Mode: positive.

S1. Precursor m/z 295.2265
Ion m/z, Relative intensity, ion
81.0700, 68, C6H9+
93.0699, 72, C7H9+
95.0855, 85, C7H11+
99.0441, 48, C5H7O2+
107.0855, 92, C8H11+
109.1012, 61, C8H13+
121.1012, 100, 
123.0804, 78, 
125.0961, 61, 
135.1168, 71, C10H15+
149.1325, 56, C11H17+
177.1638, 67, C13H21+
211.0754, 56, 
277.2162, 65, C18H29O2+
Annotation?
Likely formula C18H30O3 ([M+H]+, ion C18H31O3+). (p = 0.92). tR 4.7 min.

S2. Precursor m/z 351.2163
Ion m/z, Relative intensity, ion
93.0699, 21, C7H9+
95.0855, 23, C7H11+
99.0441, 18, C5H7O2+
107.0855, 26, C8H11+
109.0650, 19, C7H9O+
111.0806, 17, C7H11O+
121.1011, 19, 
123.0805, 28, 
125.0962, 19, 
133.1013, 18, 
135.0805, 17, 
167.0702, 42, C9H11O3+
333.2068, 30, C20H29O4+
351.2148, 100, C20H31O5+ (precursor)
What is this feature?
Ion formula C20H31O5+; adduct and structure open. (p = 1.00). tR 4.6 min.

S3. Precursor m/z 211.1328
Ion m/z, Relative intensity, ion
85.0649, 71, C5H9O+
95.0856, 42, C7H11+
99.0441, 100, C5H7O2+
105.0699, 54, C8H9+
107.0856, 90, C8H11+
109.0649, 34, C7H9O+
113.0596, 50, C6H9O2+
119.0856, 47, C9H11+
133.1011, 86, 
135.1167, 53, C10H15+
147.1169, 37, C11H15+
153.0912, 42, C9H13O2+
175.1481, 52, 
193.1220, 42, C12H17O2+
Annotation?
Ion formula C12H19O3+; adduct and structure open. (p = 1.00). tR 4.6 min.

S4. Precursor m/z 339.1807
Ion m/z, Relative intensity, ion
79.0544, 24, C6H7+
87.0804, 4, 
93.0698, 4, C7H9+
95.0855, 4, C7H11+
105.0335, 3, 
107.0857, 4, 
109.0649, 4, 
123.0440, 5, C7H7O2+
123.0804, 3, 
149.0234, 85, C8H5O3+
167.0338, 100, C8H7O4+
235.0963, 6, C13H15O4+
253.1070, 80, C13H17O5+
339.1773, 9, C18H27O6+ (precursor)
Best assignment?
Likely formula C18H26O6 ([M+H]+, ion C18H27O6+). Class: Benzene and substituted derivatives. (p = 0.97). tR 4.6 min.
Candidates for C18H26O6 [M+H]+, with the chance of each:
  bis(3-hydroxy-2,2-dimethylpropyl) benzene-1,4-dicarboxylate, CC(C)(CO)COC(=O)c1ccc(C(=O)OCC(C)(C)CO)cc1 (0.29)
  bis(5-hydroxypentyl) benzene-1,4-dicarboxylate, O=C(OCCCCCO)c1ccc(C(=O)OCCCCCO)cc1 (0.19)
  other (0.52)

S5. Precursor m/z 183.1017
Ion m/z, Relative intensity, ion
93.0699, 33, C7H9+
95.0492, 25, C6H7O+
95.0855, 42, C7H11+
97.0648, 38, C6H9O+
99.0441, 56, C5H7O2+
109.1013, 21, C8H13+
119.0856, 26, C9H11+
123.0804, 79, 
125.0597, 100, C7H9O2+
137.0961, 62, C9H13O+
147.0805, 30, C10H11O+
155.1066, 28, C9H15O2+
165.0910, 90, C10H13O2+
183.1017, 53, C10H15O3+ (precursor)
Annotation?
Ion formula C10H15O3+; adduct and structure open. (p = 1.00). tR 4.6 min.

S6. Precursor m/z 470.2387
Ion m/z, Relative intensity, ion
87.0443, 8, C4H7O2+
101.0598, 20, C5H9O2+
111.0440, 28, C6H7O2+
129.0546, 17, C6H9O3+
147.0652, 9, C6H11O4+
149.0234, 75, C8H5O3+
175.0753, 15, C11H11O2+
203.0702, 20, C12H11O3+
209.1171, 5, C12H17O3+
215.1279, 100, C11H19O4+
221.0811, 6, C12H13O4+
417.2627, 8, 
435.2021, 6, C23H31O8+
435.2743, 8, 
Identity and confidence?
Likely formula C23H32O9 ([M+NH4]+, ion C23H36NO9+). (p = 0.96). tR 4.6 min.

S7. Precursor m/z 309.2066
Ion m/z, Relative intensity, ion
81.0700, 41, C6H9+
93.0699, 40, C7H9+
95.0856, 45, C7H11+
99.0442, 34, C5H7O2+
107.0856, 48, C8H11+
109.1013, 35, C8H13+
119.0855, 40, C9H11+
121.1013, 37, 
123.0805, 42, 
125.0962, 29, 
193.1223, 77, C12H17O2+
273.1848, 30, C18H25O2+
291.1955, 68, C18H27O3+
309.2044, 100, C18H29O4+ (precursor)
Annotation?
Ion formula C18H29O4+; adduct and structure open. (p = 1.00). tR 4.6 min.

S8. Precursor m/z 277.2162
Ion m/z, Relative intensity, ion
79.0544, 24, C6H7+
81.0701, 40, C6H9+
93.0700, 60, C7H9+
95.0855, 50, C7H11+
105.0699, 25, C8H9+
107.0855, 56, C8H11+
109.1013, 32, C8H13+
119.0856, 29, C9H11+
121.1012, 52, 
123.0805, 28, 
133.1012, 32, 
135.1168, 60, C10H15+
149.1326, 46, C11H17+
277.2165, 100, C18H29O2+ (precursor)
What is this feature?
Ion formula C18H29O2+; adduct and structure open. (p = 1.00). tR 4.6 min.

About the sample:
Organism listed for the study: Homo sapiens
Acquired on: Q Exactive
Study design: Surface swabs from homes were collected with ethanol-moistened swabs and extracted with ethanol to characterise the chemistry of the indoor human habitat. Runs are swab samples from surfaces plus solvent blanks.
Run details: extract: ethanol; setting: house; material: surface swab
Project: Homechem LCMS data
Keywords: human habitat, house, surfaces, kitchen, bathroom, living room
